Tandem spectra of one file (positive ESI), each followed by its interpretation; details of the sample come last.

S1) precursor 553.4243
67.054 19 C5H7+; 69.070 12 C5H9+; 81.070 23 C6H9+; 93.070 19 C7H9+; 95.085 19 C7H11+; 107.085 15 C8H11+; 109.101 12 C8H13+; 119.085 14 C9H11+; 121.101 12 C9H13+; 131.085 11 C10H11+; 133.101 12 C10H13+; 145.101 10 C11H13+; 147.117 9 C11H15+; 177.088 12; 271.060 19; 277.217 13 C18H29O2+; 283.058 9; 399.325 13 C27H43O2+; 439.357 18 C30H47O2+; 517.402 11 C36H53O2+ (loss of 2 H2O); 535.414 10 C36H55O3+ (loss of H2O); 553.425 100 C36H57O4+ precursor
Assignment: The ion is C36H57O4+. Confidence 0.98. Retention 6.1 min.

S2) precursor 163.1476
67.054 10 C5H7+ (loss of C7H12); 79.054 40 C6H7+ (loss of C6H12); 81.070 30 C6H9+ (loss of C6H10); 83.085 6 C6H11+ (loss of C6H8); 91.054 11 C7H7+ (loss of C5H12); 93.070 100 C7H9+ (loss of C5H10); 94.073 6; 95.085 24 C7H11+ (loss of C5H8); 100.024 6; 105.033 6; 105.070 9 C8H9+ (loss of C4H10); 107.085 61 C8H11+ (loss of C4H8); 119.085 6 C9H11+ (loss of C3H8); 121.101 51 C9H13+ (loss of C3H6); 122.060 13; 123.044 11; 123.055 11; 135.117 13 C10H15+ (loss of C2H4); 140.030 29; 145.064 6; 145.101 7; 163.148 77 C12H19+ precursor
Assignment: The ion is C12H19+. Confidence 1.00. Retention 6.2 min.

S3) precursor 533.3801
69.986 1; 81.070 1 C6H9+; 95.085 1 C7H11+; 121.101 1 C9H13+; 195.003 1; 225.109 7 C10H18NaO4+; 245.225 1; 263.161 4 C14H24NaO3+; 263.237 1 C18H31O+; 331.225 2 C19H32NaO3+; 345.239 1 C20H34NaO3+; 470.364 1; 474.325 2; 514.358 2; 515.370 3 C30H52NaO5+ (loss of H2O); 516.368 1; 533.380 100 C30H54NaO6+ precursor
Assignment: C30H54NaO6+; most likely C30H54O6 as [M+Na]+. No structure assigned. Confidence 0.93. Retention 6.2 min.

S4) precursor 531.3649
195.003 6; 337.273 1 C21H37O3+; 415.318 1 C25H44NaO3+; 469.364 5 C29H50NaO3+ (loss of CH2O3); 473.323 17 C27H46NaO5+ (loss of C3H6O); 474.326 2; 487.375 4 C29H52NaO4+ (loss of CO2); 513.354 20 C30H50NaO5+ (loss of H2O); 514.357 3; 531.364 100 C30H52NaO6+ precursor
Assignment: C30H52NaO6+; most likely C30H52O6 as [M+Na]+. No structure assigned. Confidence 0.99. Retention 6.2 min.
Chance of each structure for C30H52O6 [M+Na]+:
  Levantilide A, CCC(O)CCCC1OC(=O)C=CC=CCC(O)CC(O)C(C)C(O)C(C)CC(C)=CC(C)CC1C, p=0.16
  CC1CCC(=O)C(C)(CCC(O)C(C)(C)O)C1CCC1(C)C(C)CCC2OC3(O)CCC21OC3(C)C, p=0.04
  something else, p=0.80

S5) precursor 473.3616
71.049 35 C4H7O+; 81.070 28 C6H9+; 93.070 28 C7H9+; 95.085 45 C7H11+; 107.085 50 C8H11+; 109.101 41 C8H13+; 119.085 29 C9H11+; 121.101 57 C9H13+; 123.117 20 C9H15+; 125.096 95 C8H13O+; 127.111 100 C8H15O+; 133.101 31 C10H13+; 135.117 34 C10H15+; 147.116 33 C11H15+; 149.132 25 C11H17+; 155.106 47 C9H15O2+; 159.116 22 C12H15+; 161.132 24 C12H17+; 183.137 21 C11H19O2+; 211.169 21 C13H23O2+; 437.340 28 C30H45O2+ (loss of 2 H2O); 455.351 22 C30H47O3+ (loss of H2O)
Assignment: The ion is C30H49O4+. Confidence 1.00. Retention 6.2 min.

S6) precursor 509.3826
71.049 33 C4H7O+; 81.070 40 C6H9+; 93.070 29 C7H9+; 95.085 62 C7H11+; 107.085 49 C8H11+; 109.101 48 C8H13+; 119.085 33 C9H11+; 121.101 52 C9H13+; 123.117 28 C9H15+; 125.096 97 C8H13O+; 127.112 100 C8H15O+; 133.101 30 C10H13+; 135.117 34 C10H15+; 147.117 38 C11H15+; 155.106 53 C9H15O2+; 159.116 26 C12H15+; 161.132 32 C12H17+; 183.138 26 C11H19O2+; 211.168 30 C13H23O2+; 337.273 92 C21H37O3+; 437.340 37 C30H45O2+ (loss of H8O4); 455.351 33 C30H47O3+ (loss of 3 H2O)
Assignment: C30H53O6+; most likely C30H52O6 as [M+H]+. No structure assigned. Confidence 0.96. Retention 6.2 min.

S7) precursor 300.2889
56.050 7; 57.071 8; 62.061 9; 67.055 7 C5H7+; 69.071 6 C5H9+; 71.086 7 C5H11+; 81.071 10 C6H9+; 83.086 6 C6H11+; 85.101 4 C6H13+; 93.070 4 C7H9+; 95.085 9 C7H11+; 97.101 5 C7H13+; 109.101 5 C8H13+; 130.065 8; 244.263 22 C15H34NO+ (loss of C3H4O); 252.268 14 C17H34N+ (loss of CH4O2); 259.060 17; 259.205 4; 264.268 10 C18H34N+ (loss of 2 H2O); 282.279 100 C18H36NO+ (loss of H2O); 283.282 12
Assignment: C18H38NO2+; most likely C18H37NO2 as [M+H]+. No structure assigned. Confidence 0.94. Retention 6.2 min.

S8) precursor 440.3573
57.070 11 C4H9+; 59.049 100 C3H7O+; 115.112 20 C7H15O+; 117.091 10 C6H13O2+; 173.153 26 C10H21O2+
Assignment: C22H50NO7+; most likely C22H46O7 as [M+NH4]+. No structure assigned. Class: Organooxygen compounds. Confidence 0.97. Retention 6.2 min.
Chance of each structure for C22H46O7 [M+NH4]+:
  CCCCOCC(C)OCC(C)OCC(C)OCC(C)OCC(C)OCC(C)O, p=0.44
  CCCCOC(C)COC(C)COC(C)COC(C)COC(C)COC(C)CO, p=0.14
  CC(C)COC(C)COC(C)COC(C)COC(C)COC(C)COC(C)CO, p=0.05
  something else, p=0.37

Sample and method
Sample origin: Alternaria
Mass spectrometer: Q Exactive
This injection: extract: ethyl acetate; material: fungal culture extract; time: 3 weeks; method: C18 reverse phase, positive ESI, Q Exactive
Project: Chemical and Genetic Fungal Diversity
Keywords: LCMS, ALTERNARIA
Repository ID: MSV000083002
